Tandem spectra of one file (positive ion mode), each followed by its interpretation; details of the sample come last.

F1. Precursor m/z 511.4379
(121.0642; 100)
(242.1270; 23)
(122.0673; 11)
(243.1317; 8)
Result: The ion is C32H55N4O+. Likely class: Phenol ethers. Retention 6.6 min.
Peak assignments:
  121.0642 = C8H9O+
  242.1270 = C14H16N3O+

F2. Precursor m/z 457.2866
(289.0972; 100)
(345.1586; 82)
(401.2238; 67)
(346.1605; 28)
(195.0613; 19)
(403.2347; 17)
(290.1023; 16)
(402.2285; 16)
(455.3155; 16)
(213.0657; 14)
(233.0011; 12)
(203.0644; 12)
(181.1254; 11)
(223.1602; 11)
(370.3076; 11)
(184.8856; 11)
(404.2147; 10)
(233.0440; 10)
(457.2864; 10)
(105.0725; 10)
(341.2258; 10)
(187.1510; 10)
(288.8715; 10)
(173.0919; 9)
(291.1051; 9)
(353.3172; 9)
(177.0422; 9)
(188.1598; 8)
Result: The ion is C28H42O3P+. This ion alone may not settle the call. Retention 7.6 min.
Peak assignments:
  213.0657 = C10H14O3P+
  289.0972 = C16H18O3P+ (C12H24 lost)
  345.1586 = C20H26O3P+ (C8H16 lost)
  353.3172 = C26H41+ (C2HO3P lost)
  401.2238 = C24H34O3P+ (C4H8 lost)
  403.2347 = C24H36O3P+ (C4H6 lost)
  457.2864 = C28H42O3P+ (precursor)

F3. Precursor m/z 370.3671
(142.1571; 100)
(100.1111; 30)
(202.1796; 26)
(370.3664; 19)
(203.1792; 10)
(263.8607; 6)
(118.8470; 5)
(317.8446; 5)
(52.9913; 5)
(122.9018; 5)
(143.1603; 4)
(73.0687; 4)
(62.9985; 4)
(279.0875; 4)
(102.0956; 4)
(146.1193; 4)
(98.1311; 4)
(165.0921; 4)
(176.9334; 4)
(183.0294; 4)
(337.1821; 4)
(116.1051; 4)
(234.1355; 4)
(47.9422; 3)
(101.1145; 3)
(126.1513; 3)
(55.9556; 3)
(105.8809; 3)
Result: C23H48NO2+; most likely C23H47NO2 as [M+H]+. No structure assigned. Retention 6.0 min.
Peak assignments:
  100.1111 = C6H14N+
  142.1571 = C9H20N+
  202.1796 = C11H24NO2+ (C12H24 lost)
  203.1792 = C15H23+ (C8H25NO2 lost)
  370.3664 = C23H48NO2+ (precursor)
Ranked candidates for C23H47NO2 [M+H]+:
  CCCCCCCCCCCCOC(=O)CCN(CCCC)CCCC (in silico): 0.15
  none of these: 0.85

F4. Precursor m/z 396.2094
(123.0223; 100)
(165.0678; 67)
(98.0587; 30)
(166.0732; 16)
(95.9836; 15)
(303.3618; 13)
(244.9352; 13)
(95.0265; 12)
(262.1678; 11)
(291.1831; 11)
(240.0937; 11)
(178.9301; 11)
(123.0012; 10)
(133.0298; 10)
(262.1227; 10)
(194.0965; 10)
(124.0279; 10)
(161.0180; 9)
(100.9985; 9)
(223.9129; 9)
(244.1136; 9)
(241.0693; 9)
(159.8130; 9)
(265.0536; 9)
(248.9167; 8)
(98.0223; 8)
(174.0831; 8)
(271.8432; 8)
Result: Best structure, with high confidence: Spiperone, O=C(CCCN1CCC2(CC1)C(=O)NCN2c1ccccc1)c1ccc(F)cc1 (C23H26FN3O2, [M+H]+). Likely class: Organooxygen compounds. Retention 4.0 min.
Peak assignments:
  98.0223 = C4H4NO2+
  98.0587 = C5H8NO+
  133.0298 = C8H5O2+
  165.0678 = C13H9+
  240.0937 = C14H11FN3+ (C9H16O2 lost)
Ranked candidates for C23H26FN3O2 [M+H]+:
  Spiperone, O=C(CCCN1CCC2(CC1)C(=O)NCN2c1ccccc1)c1ccc(F)cc1: 1.00
  none of these: 0.00

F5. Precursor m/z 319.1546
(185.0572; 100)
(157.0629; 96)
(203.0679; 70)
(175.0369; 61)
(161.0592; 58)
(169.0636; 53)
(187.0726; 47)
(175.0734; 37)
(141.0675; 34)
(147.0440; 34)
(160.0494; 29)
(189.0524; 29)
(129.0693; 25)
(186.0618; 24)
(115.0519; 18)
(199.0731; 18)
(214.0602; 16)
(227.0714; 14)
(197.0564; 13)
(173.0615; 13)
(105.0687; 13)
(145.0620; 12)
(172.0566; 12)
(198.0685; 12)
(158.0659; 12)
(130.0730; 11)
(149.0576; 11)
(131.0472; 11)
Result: C18H23O5+; most likely C18H22O5 as [M+H]+. No structure assigned. Retention 5.1 min.
Peak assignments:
  105.0687 = C8H9+
  129.0693 = C10H9+ (C8H14O5 lost)
  131.0472 = C9H7O+ (C9H16O4 lost)
  147.0440 = C9H7O2+ (C9H16O3 lost)
  149.0576 = C9H9O2+ (C9H14O3 lost)
  157.0629 = C11H9O+ (C7H14O4 lost)
  161.0592 = C10H9O2+ (C8H14O3 lost)
  169.0636 = C12H9O+ (C6H14O4 lost)
  175.0369 = C10H7O3+ (C8H16O2 lost)
  175.0734 = C11H11O2+ (C7H12O3 lost)
  185.0572 = C12H9O2+ (C6H14O3 lost)
  187.0726 = C12H11O2+ (C6H12O3 lost)
  189.0524 = C11H9O3+ (C7H14O2 lost)
  199.0731 = C13H11O2+ (C5H12O3 lost)
  203.0679 = C12H11O3+ (C6H12O2 lost)

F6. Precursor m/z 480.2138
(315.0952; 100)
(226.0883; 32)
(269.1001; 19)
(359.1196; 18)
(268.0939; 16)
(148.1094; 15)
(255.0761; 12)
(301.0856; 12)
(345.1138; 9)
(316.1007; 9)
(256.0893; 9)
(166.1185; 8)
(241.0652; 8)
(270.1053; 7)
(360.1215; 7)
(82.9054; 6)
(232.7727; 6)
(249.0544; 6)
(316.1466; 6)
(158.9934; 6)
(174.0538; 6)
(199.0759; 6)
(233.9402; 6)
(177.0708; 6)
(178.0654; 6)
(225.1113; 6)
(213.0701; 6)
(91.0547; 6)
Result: Best structure, with high confidence: Nicardipine, COC(=O)C1=C(C)NC(C)=C(C(=O)OCCN(C)Cc2ccccc2)C1c1cccc([N+](=O)[O-])c1 (C26H29N3O6, [M+H]+). Retention 4.3 min.
Peak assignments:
  91.0547 = C7H7+ benzyl/tropylium
  158.9934 = C5H3O6+
  166.1185 = C5H16N3O3+
  174.0538 = C10H8NO2+
  177.0708 = C14H9+
  178.0654 = C13H8N+
  199.0759 = C13H11O2+
  213.0701 = C17H9+
  225.1113 = C12H17O4+
  226.0883 = C14H12NO2+
  249.0544 = C16H9O3+
  255.0761 = C14H11N2O3+
  256.0893 = C10H14N3O5+
  269.1001 = C13H17O6+
  301.0856 = C20H13O3+ (C6H17N3O3 lost)
  315.0952 = C16H15N2O5+ (C10H15NO lost)
  359.1196 = C18H19N2O6+ (C8H11N lost)
Ranked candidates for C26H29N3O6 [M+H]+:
  Nicardipine, COC(=O)C1=C(C)NC(C)=C(C(=O)OCCN(C)Cc2ccccc2)C1c1cccc([N+](=O)[O-])c1: 0.99
  none of these: 0.01

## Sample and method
Mass spectrometer: maXis
Sample metadata: dose: 10 µM; run type: standard; extract: methanol
Study: NIH Pharmacologically Active Library
